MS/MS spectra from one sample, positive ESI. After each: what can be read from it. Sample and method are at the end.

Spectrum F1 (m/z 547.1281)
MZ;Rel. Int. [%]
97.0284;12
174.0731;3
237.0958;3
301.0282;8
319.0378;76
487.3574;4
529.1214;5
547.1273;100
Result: Level 4: C25H17F2N8O5+. Elutes at 5.9 min.
Annotated peaks: 97.0284: C5H5O2+ | 547.1273: precursor

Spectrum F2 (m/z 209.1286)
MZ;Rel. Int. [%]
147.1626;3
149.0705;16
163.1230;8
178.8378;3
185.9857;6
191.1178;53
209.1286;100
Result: Ion formula C11H17N2O2+; adduct and structure open. Estimated probability 0.99. Elutes at 6.0 min.
Annotated peaks: 149.0705: C8H9N2O+ loss of C3H8O | 163.1230: C10H15N2+ loss of CH2O2 | 191.1178: C11H15N2O+ loss of H2O | 209.1286: precursor

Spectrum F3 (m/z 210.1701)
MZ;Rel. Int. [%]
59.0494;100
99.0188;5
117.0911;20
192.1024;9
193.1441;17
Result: Likely formula C9H20O4 ([M+NH4]+, ion C9H24NO4+). Likely class: Organooxygen compounds. Estimated probability 0.97. Elutes at 5.8 min.
Candidates for C9H20O4 [M+NH4]+, with the chance of each: 1-[2-(2-hydroxypropoxy)propoxy]propan-2-ol, CC(O)COCC(C)OCC(C)O: 0.14 | 3-[3-(3-hydroxypropoxy)propoxy]propan-1-ol, OCCCOCCCOCCCO: 0.12 | 2-[2-(2-hydroxypropoxy)propoxy]propan-1-ol, CC(O)COC(C)COC(C)CO: 0.07 | other: 0.67
Annotated peaks: 59.0494: C3H7O+ | 117.0911: C6H13O2+ loss of C3H11NO2 | 193.1441: C9H21O4+ loss of NH3

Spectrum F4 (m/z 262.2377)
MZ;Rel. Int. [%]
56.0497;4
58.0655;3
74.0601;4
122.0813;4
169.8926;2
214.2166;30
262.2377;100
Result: Ion formula C14H32NO3+; adduct and structure open. Estimated probability 0.98. Elutes at 12.6 min.
Annotated peaks: 56.0497: C3H6N+ | 58.0655: C3H8N+ | 74.0601: C3H8NO+ | 122.0813: C4H12NO3+ | 214.2166: C13H28NO+ loss of CH4O2 | 262.2377: precursor

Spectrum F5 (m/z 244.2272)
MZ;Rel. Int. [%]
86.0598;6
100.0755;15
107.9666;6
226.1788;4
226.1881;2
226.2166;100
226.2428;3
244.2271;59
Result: Likely formula C14H29NO2 ([M+H]+, ion C14H30NO2+). Estimated probability 0.94. Elutes at 12.6 min.
Annotated peaks: 86.0598: C4H8NO+ | 100.0755: C5H10NO+ | 226.2166: C14H28NO+ loss of H2O | 244.2271: precursor

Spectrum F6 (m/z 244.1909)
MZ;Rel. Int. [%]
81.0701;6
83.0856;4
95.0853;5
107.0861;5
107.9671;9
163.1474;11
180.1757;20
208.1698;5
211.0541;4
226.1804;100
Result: Likely formula C13H25NO3 ([M+H]+, ion C13H26NO3+). Likely class: Fatty Acyls. Estimated probability 0.96. Elutes at 12.3 min.
Candidates for C13H25NO3 [M+H]+, with the chance of each: 13-amino-13-oxotridecanoic acid, NC(=O)CCCCCCCCCCCC(=O)O (in silico): 0.21 | other: 0.79
Annotated peaks: 81.0701: C6H9+ | 83.0856: C6H11+ | 95.0853: C7H11+ | 107.0861: C8H11+ | 163.1474: C12H19+ loss of CH7NO3 | 180.1757: C12H22N+ loss of CH2O2 + H2O | 208.1698: C13H22NO+ loss of 2 H2O | 226.1804: C13H24NO2+ loss of H2O

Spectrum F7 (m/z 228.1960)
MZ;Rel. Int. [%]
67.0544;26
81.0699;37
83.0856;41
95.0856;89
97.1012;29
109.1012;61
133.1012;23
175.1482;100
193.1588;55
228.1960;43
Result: Ion formula C13H26NO2+; adduct and structure open. Likely class: Fatty Acyls. Estimated probability 1.00. Elutes at 13.4 min.
Annotated peaks: 67.0544: C5H7+ | 81.0699: C6H9+ | 83.0856: C6H11+ | 95.0856: C7H11+ | 97.1012: C7H13+ | 109.1012: C8H13+ | 133.1012: C10H13+ loss of C3H13NO2 | 175.1482: C13H19+ loss of 2 H2O + NH3 | 193.1588: C13H21O+ loss of H2O + NH3 | 228.1960: precursor

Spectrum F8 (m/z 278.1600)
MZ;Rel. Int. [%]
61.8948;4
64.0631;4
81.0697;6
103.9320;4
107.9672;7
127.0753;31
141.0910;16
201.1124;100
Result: Likely formula C12H20O6 ([M+NH4]+, ion C12H24NO6+). Estimated probability 0.97. Elutes at 11.4 min.
Annotated peaks: 81.0697: C6H9+ | 127.0753: C7H11O2+ | 141.0910: C8H13O2+ | 201.1124: C10H17O4+ loss of C2H7NO2

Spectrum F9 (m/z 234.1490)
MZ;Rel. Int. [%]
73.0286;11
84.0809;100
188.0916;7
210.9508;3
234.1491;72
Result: Ion formula C14H20NO2+; adduct and structure open. Estimated probability 0.99. Elutes at 7.5 min.
Annotated peaks: 73.0286: C3H5O2+ | 84.0809: C5H10N+ | 234.1491: precursor

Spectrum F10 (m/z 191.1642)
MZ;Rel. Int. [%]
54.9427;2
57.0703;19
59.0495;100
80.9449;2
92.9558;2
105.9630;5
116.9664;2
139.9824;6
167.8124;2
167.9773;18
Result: Likely formula C10H22O3 ([M+H]+, ion C10H23O3+). Likely class: Organooxygen compounds. Estimated probability 0.98. Elutes at 11.8 min.
Candidates for C10H22O3 [M+H]+, with the chance of each: 1-(1-butoxypropan-2-yloxy)propan-2-ol, CCCCOCC(C)OCC(C)O: 0.21 | 3-(3-butoxypropoxy)propan-1-ol, CCCCOCCCOCCCO (in silico): 0.05 | 2-(2-butoxypropoxy)propan-1-ol, CCCCOC(C)COC(C)CO: 0.04 | other: 0.70
Annotated peaks: 57.0703: C4H9+ | 59.0495: C3H7O+

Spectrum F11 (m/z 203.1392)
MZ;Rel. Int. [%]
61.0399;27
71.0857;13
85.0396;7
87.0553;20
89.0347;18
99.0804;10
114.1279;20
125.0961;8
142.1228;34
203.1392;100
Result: Ion formula C9H19N2O3+; adduct and structure open. Estimated probability 1.00. Elutes at 6.4 min.
Annotated peaks: 71.0857: C5H11+ | 85.0396: C3H5N2O+ | 87.0553: C3H7N2O+ | 89.0347: C2H5N2O2+ | 99.0804: C6H11O+ | 114.1279: C7H16N+ loss of C2H3NO3 | 125.0961: C8H13O+ loss of CH6N2O2 | 142.1228: C8H16NO+ loss of CH3NO2 | 203.1392: precursor

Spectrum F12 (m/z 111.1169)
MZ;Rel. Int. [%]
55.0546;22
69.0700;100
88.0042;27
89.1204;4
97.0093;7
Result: Ion formula C8H15+; adduct and structure open. Estimated probability 1.00. Elutes at 6.2 min.
Annotated peaks: 55.0546: C4H7+ loss of C4H8 | 69.0700: C5H9+ loss of C3H6

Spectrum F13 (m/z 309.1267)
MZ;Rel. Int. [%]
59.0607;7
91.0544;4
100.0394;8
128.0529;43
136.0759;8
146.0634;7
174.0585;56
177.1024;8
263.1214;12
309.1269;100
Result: Ion formula C15H21N2O3S+; adduct and structure open. Estimated probability 1.00. Elutes at 8.1 min.
Annotated peaks: 59.0607: C2H7N2+ | 91.0544: C7H7+ | 100.0394: C4H6NO2+ | 128.0529: C6H10NS+ | 136.0759: C8H10NO+ | 146.0634: C6H12NOS+ | 174.0585: C7H12NO2S+ | 177.1024: C10H13N2O+ | 263.1214: C14H19N2OS+ loss of CH2O2 | 309.1269: precursor

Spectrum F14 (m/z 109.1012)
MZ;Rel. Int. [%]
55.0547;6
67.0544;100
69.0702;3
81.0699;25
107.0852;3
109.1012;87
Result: Ion formula C8H13+; adduct and structure open. Estimated probability 1.00. Elutes at 7.6 min.
Annotated peaks: 55.0547: C4H7+ loss of C4H6 | 67.0544: C5H7+ loss of C3H6 | 81.0699: C6H9+ loss of C2H4 | 109.1012: precursor

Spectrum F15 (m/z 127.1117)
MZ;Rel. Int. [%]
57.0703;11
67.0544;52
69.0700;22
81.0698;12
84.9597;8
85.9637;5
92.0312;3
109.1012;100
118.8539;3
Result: Ion formula C8H15O+; adduct and structure open. Estimated probability 1.00. Elutes at 7.6 min.
Candidates, with the chance of each: sulcatone, CC(=O)CCC=C(C)C as [M+H]+: 0.21 | 3,5-dimethylcyclohexanone, CC1CC(=O)CC(C)C1 as [M+H]+: 0.06 | 3,3-dimethylcyclohexan-1-one, CC1(C)CCCC(=O)C1 as [M+H]+: 0.05 | 1,2,2-trimethylcyclopentane-1,3-diol, CC1(O)CCC(O)C1(C)C as [M+H-H2O]+: 0.04 | 3,4,5-trimethylcyclopentane-1,2-diol, CC1C(C)C(O)C(O)C1C as [M+H-H2O]+: 0.03 | other: 0.61
Annotated peaks: 57.0703: C4H9+ loss of C4H6O | 67.0544: C5H7+ loss of C3H8O | 69.0700: C5H9+ loss of C3H6O | 81.0698: C6H9+ loss of C2H6O | 109.1012: C8H13+ loss of H2O

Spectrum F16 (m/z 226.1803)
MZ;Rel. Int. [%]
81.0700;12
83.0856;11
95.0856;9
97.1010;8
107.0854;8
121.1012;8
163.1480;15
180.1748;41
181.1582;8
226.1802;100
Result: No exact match. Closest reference: FA 13:1;O2 ([M+H-H2O]+ 227.1642), shifted by -0.9840 (+HN -O). (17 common, 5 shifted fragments) That gives C13H24NO2+. Most simply O replaced by NH (such as acid to amide), position undetermined. Treat the relationship as a lead only. Elutes at 12.4 min.
Annotated peaks: 81.0700: C6H9+ | 83.0856: C6H11+ | 95.0856: C7H11+ | 97.1010: C7H13+ | 107.0854: C8H11+ | 121.1012: C9H13+ | 163.1480: C12H19+ loss of CH5NO2 | 180.1748: C12H22N+ loss of CH2O2 | 181.1582: C12H21O+ loss of CH3NO | 226.1802: precursor

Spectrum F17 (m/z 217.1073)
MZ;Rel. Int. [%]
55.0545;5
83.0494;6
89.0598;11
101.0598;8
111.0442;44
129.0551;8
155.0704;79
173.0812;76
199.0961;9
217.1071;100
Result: Ion formula C10H17O5+; adduct and structure open. Estimated probability 0.95. Elutes at 7.4 min.
Annotated peaks: 55.0545: C4H7+ | 83.0494: C5H7O+ | 89.0598: C4H9O2+ | 101.0598: C5H9O2+ | 111.0442: C6H7O2+ | 129.0551: C6H9O3+ loss of C4H8O2 | 155.0704: C8H11O3+ loss of C2H6O2 | 173.0812: C8H13O4+ loss of C2H4O | 199.0961: C10H15O4+ loss of H2O | 217.1071: precursor

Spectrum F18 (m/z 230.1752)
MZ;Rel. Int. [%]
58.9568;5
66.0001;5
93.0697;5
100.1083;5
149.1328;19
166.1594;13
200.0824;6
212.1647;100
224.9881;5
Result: Likely formula C12H23NO3 ([M+H]+, ion C12H24NO3+). Likely class: Fatty Acyls. Estimated probability 0.92. Elutes at 11.1 min.
Candidates for C12H23NO3 [M+H]+, with the chance of each: 12-amino-12-oxododecanoic acid, NC(=O)CCCCCCCCCCC(=O)O (in silico): 0.21 | other: 0.79
Annotated peaks: 93.0697: C7H9+ | 149.1328: C11H17+ loss of CH7NO3 | 166.1594: C11H20N+ loss of CH2O2 + H2O | 212.1647: C12H22NO2+ loss of H2O

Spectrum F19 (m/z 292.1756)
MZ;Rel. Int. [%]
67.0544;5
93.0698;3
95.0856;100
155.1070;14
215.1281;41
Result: Likely formula C13H22O6 ([M+NH4]+, ion C13H26NO6+). Likely class: Carboxylic acids and derivatives. Estimated probability 1.00. Elutes at 13.1 min.
Annotated peaks: 67.0544: C5H7+ | 95.0856: C7H11+ | 155.1070: C9H15O2+ | 215.1281: C11H19O4+ loss of C2H7NO2

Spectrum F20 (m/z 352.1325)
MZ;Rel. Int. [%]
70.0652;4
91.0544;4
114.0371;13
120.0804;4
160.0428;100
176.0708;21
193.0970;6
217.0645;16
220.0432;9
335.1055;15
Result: Ion formula C16H22N3O4S+; adduct and structure open. Estimated probability 1.00. Elutes at 8.0 min.
Annotated peaks: 114.0371: C5H8NS+ | 160.0428: C6H10NO2S+ | 176.0708: C10H10NO2+ | 193.0970: C10H13N2O2+ | 217.0645: C8H13N2O3S+ | 220.0432: C11H10NO2S+ | 335.1055: C16H19N2O4S+ loss of NH3

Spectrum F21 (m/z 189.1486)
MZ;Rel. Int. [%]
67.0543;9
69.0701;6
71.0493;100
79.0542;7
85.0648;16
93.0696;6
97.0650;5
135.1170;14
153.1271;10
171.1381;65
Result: Likely formula C10H20O3 ([M+H]+, ion C10H21O3+). Estimated probability 0.95. Elutes at 6.2 min.
Candidates for C10H20O3 [M+H]+, with the chance of each: 10-Hydroxydecanoic acid, O=C(O)CCCCCCCCCO: 0.06 | 2,6-Dimethyl-7-octene-2,3,6-triol, C=CC(C)(O)CCC(O)C(C)(C)O: 0.04 | other: 0.90
Annotated peaks: 67.0543: C5H7+ | 69.0701: C5H9+ | 71.0493: C4H7O+ | 79.0542: C6H7+ | 85.0648: C5H9O+ | 93.0696: C7H9+ loss of C3H12O3 | 97.0650: C6H9O+ loss of C4H12O2 | 135.1170: C10H15+ loss of 3 H2O | 153.1271: C10H17O+ loss of 2 H2O | 171.1381: C10H19O2+ loss of H2O

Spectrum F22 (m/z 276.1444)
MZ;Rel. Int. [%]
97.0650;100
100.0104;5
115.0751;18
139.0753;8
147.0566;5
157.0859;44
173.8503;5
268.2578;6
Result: Likely formula C12H18O6 ([M+NH4]+, ion C12H22NO6+). Likely class: Carboxylic acids and derivatives. Estimated probability 0.96. Elutes at 11.1 min.
Annotated peaks: 97.0650: C6H9O+ | 115.0751: C6H11O2+ | 139.0753: C8H11O2+ | 157.0859: C8H13O3+

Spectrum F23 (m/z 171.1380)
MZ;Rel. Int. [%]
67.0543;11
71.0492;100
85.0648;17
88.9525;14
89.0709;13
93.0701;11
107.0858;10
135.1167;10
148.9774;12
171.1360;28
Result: Ion formula C10H19O2+; adduct and structure open. Estimated probability 1.00. Elutes at 6.1 min.
Annotated peaks: 67.0543: C5H7+ | 71.0492: C4H7O+ | 85.0648: C5H9O+ loss of C5H10O | 93.0701: C7H9+ loss of C3H10O2 | 107.0858: C8H11+ loss of C2H8O2 | 135.1167: C10H15+ loss of 2 H2O

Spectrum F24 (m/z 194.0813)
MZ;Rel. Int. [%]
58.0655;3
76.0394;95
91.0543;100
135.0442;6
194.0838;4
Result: C10H11NO3, seen as [M+H]+; assigned to Phenylacetylglycine, O=C(O)CNC(=O)Cc1ccccc1. Likely class: Carboxylic acids and derivatives. Estimated probability 0.93. Elutes at 6.1 min.
Candidates for C10H11NO3 [M+H]+, with the chance of each: Phenylacetylglycine, O=C(O)CNC(=O)Cc1ccccc1: 0.93 | other: 0.07
Annotated peaks: 76.0394: C2H6NO2+ | 91.0543: C7H7+ benzyl/tropylium | 135.0442: C8H7O2+ loss of C2H5NO

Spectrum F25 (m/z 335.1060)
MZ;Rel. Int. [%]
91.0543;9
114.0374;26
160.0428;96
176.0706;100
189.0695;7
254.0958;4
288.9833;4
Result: C16H18N2O4S, seen as [M+H]+. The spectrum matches Penicillin G, CC1(C)SC2C(NC(=O)Cc3ccccc3)C(=O)N2C1C(=O)O (MSI level 2). Elutes at 11.1 min.
Annotated peaks: 91.0543: C7H7+ benzyl/tropylium | 114.0374: C5H8NS+ | 160.0428: C6H10NO2S+ | 176.0706: C10H10NO2+

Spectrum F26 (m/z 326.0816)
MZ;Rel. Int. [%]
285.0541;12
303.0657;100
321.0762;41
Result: Not annotated. Elutes at 5.9 min.

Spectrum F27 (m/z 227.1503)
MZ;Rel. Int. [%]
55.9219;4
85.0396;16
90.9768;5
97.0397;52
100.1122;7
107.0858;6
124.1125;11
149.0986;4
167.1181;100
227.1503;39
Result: Likely formula C10H18N4O2 ([M+H]+, ion C10H19N4O2+). Estimated probability 0.96. Elutes at 6.3 min.
Candidates for C10H18N4O2 [M+H]+, with the chance of each: CCCCCC1NC(=O)NC2NC(=O)NC12 (in silico): 0.16 | CCCCCC12NC(=O)NC1(C)NC(=O)N2: 0.05 | other: 0.79
Annotated peaks: 85.0396: C3H5N2O+ | 97.0397: C4H5N2O+ | 100.1122: C6H14N+ | 107.0858: C8H11+ | 124.1125: C8H14N+ | 167.1181: C9H15N2O+ loss of CH4N2O | 227.1503: precursor

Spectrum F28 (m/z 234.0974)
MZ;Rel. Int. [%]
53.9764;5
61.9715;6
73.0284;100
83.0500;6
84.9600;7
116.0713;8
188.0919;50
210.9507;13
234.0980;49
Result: Ion formula C9H16NO6+; adduct and structure open. Likely class: Carboxylic acids and derivatives. Estimated probability 0.99. Elutes at 12.3 min.
Candidates for C9H15NO6 [M+H]+, with the chance of each: 2-[bis(2-formyloxyethyl)amino]ethyl formate, O=COCCN(CCOC=O)CCOC=O: 0.42 | 3-[bis(2-formyloxyethyl)amino]propanoic acid, O=COCCN(CCOC=O)CCC(=O)O: 0.05 | 3-[bis(2-carboxyethyl)amino]propanoic acid, O=C(O)CCN(CCC(=O)O)CCC(=O)O: 0.04 | other: 0.49
Annotated peaks: 73.0284: C3H5O2+ | 83.0500: C5H7O+ | 116.0713: C5H10NO2+ | 188.0919: C8H14NO4+ loss of CH2O2 | 234.0980: precursor

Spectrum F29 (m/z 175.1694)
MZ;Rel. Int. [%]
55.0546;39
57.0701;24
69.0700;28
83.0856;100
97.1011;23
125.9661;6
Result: Likely formula C10H22O2 ([M+H]+, ion C10H23O2+). Likely class: Fatty Acyls. Estimated probability 0.96. Elutes at 11.0 min.
Candidates for C10H22O2 [M+H]+, with the chance of each: 1,10-Decanediol, OCCCCCCCCCCO: 0.07 | 3,7-dimethyloctane-1,7-diol, CC(CCO)CCCC(C)(C)O: 0.04 | other: 0.89
Annotated peaks: 55.0546: C4H7+ | 57.0701: C4H9+ | 69.0700: C5H9+ | 83.0856: C6H11+ loss of C4H12O2 | 97.1011: C7H13+ loss of C3H10O2

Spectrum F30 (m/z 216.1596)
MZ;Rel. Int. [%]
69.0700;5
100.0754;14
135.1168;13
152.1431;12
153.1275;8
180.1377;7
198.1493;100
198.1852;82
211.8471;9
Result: Likely formula C11H21NO3 ([M+H]+, ion C11H22NO3+). Estimated probability 0.94. Elutes at 9.7 min.
Annotated peaks: 69.0700: C5H9+ | 100.0754: C5H10NO+ | 135.1168: C10H15+ loss of CH7NO3 | 152.1431: C10H18N+ loss of CH2O2 + H2O | 153.1275: C10H17O+ loss of CH5NO2 | 180.1377: C11H18NO+ loss of 2 H2O | 198.1493: C11H20NO2+ loss of H2O

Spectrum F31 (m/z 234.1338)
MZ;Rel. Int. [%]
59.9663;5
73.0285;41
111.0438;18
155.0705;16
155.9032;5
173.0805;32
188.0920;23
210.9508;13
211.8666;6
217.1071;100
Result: Ion formula C10H20NO5+; adduct and structure open. Estimated probability 1.00. Elutes at 7.4 min.
Annotated peaks: 73.0285: C3H5O2+ | 111.0438: C6H7O2+ | 155.0705: C8H11O3+ loss of C2H9NO2 | 173.0805: C8H13O4+ loss of C2H7NO | 188.0920: C8H14NO4+ loss of C2H6O | 217.1071: C10H17O5+ loss of NH3

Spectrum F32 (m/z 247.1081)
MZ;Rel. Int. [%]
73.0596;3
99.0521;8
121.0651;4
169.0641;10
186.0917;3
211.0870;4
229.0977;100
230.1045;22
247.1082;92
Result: Likely formula C13H14N2O3 ([M+H]+, ion C13H15N2O3+). Estimated probability 0.89. Elutes at 6.3 min.
Annotated peaks: 169.0641: C12H9O+ loss of CH6N2O2 | 229.0977: C13H13N2O2+ loss of H2O | 230.1045: C13H14N2O2+• | 247.1082: precursor

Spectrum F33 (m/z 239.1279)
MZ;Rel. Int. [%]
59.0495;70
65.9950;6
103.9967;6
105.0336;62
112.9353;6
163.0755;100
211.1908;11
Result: Likely formula C13H18O4 ([M+H]+, ion C13H19O4+). Estimated probability 0.97. Elutes at 12.5 min.
Candidates for C13H18O4 [M+H]+, with the chance of each: 2-[2-(2-methoxyethoxy)ethoxy]-1-phenylethanone, COCCOCCOCC(=O)c1ccccc1: 0.14 | 1-(2-hydroxypropoxy)propan-2-yl benzoate, CC(O)COCC(C)OC(=O)c1ccccc1: 0.09 | other: 0.77
Annotated peaks: 59.0495: C3H7O+ | 105.0336: C7H5O+ | 163.0755: C10H11O2+ loss of C3H8O2

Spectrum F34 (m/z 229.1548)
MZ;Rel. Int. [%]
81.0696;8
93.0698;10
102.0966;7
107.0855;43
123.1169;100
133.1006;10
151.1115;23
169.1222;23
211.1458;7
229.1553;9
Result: Likely formula C11H20N2O3 ([M+H]+, ion C11H21N2O3+). Estimated probability 0.96. Elutes at 5.7 min.
Annotated peaks: 81.0696: C6H9+ | 93.0698: C7H9+ | 107.0855: C8H11+ | 123.1169: C9H15+ | 133.1006: C10H13+ loss of CH8N2O3 | 151.1115: C10H15O+ loss of CH6N2O2 | 169.1222: C10H17O2+ loss of CH4N2O | 229.1553: precursor

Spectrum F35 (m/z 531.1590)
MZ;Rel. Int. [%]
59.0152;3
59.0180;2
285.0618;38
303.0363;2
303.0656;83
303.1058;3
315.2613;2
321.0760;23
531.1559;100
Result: Unassigned. Elutes at 5.9 min.

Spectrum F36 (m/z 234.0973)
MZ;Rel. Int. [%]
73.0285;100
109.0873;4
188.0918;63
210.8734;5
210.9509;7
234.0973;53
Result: Ion formula C9H16NO6+; adduct and structure open. Likely class: Carboxylic acids and derivatives. Estimated probability 0.97. Elutes at 12.9 min.
Candidates for C9H15NO6 [M+H]+, with the chance of each: 2-[bis(2-formyloxyethyl)amino]ethyl formate, O=COCCN(CCOC=O)CCOC=O: 0.07 | 3-[bis(2-carboxyethyl)amino]propanoic acid, O=C(O)CCN(CCC(=O)O)CCC(=O)O: 0.07 | other: 0.86
Annotated peaks: 73.0285: C3H5O2+ | 188.0918: C8H14NO4+ loss of CH2O2 | 234.0973: precursor

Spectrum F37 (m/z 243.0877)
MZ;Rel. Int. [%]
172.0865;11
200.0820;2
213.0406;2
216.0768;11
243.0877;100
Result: C12H10N4O2, seen as [M+H]+; assigned to lumichrome, Cc1cc2nc3[nH]c(=O)[nH]c(=O)c3nc2cc1C. Estimated probability 0.94. Elutes at 8.5 min.
Candidates for C12H10N4O2 [M+H]+, with the chance of each: lumichrome, Cc1cc2nc3[nH]c(=O)[nH]c(=O)c3nc2cc1C: 0.94 | other: 0.06
Annotated peaks: 172.0865: C10H10N3+ loss of C2HNO2 | 200.0820: C11H10N3O+ loss of HNCO | 216.0768: C11H10N3O2+ loss of HCN | 243.0877: precursor

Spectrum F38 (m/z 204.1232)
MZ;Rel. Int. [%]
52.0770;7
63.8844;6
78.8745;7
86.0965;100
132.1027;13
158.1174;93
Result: Ion formula C9H18NO4+; adduct and structure open. Likely class: Carboxylic acids and derivatives. Estimated probability 1.00. Elutes at 7.2 min.
Annotated peaks: 86.0965: C5H12N+ | 132.1027: C6H14NO2+ loss of C3H4O2 | 158.1174: C8H16NO2+ loss of CH2O2

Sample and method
Instrument: Q Exactive HF
Study design: Study of how the MYC co-factor Host Cell Factor-1 contributes to MYC-driven gene expression in a B cell lymphoma model using loss and gain of function.
Preparation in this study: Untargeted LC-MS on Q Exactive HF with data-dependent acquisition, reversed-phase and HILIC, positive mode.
Method: reversed-phase LC, positive mode, DDA
Run type: pooled QC
Project: Metabolomics Workbench ST001429 - GNPS MYC regulates ribosome biogenesis and mitochondrial gene expression programs through its interaction with Host Cell Factor-1
Tags: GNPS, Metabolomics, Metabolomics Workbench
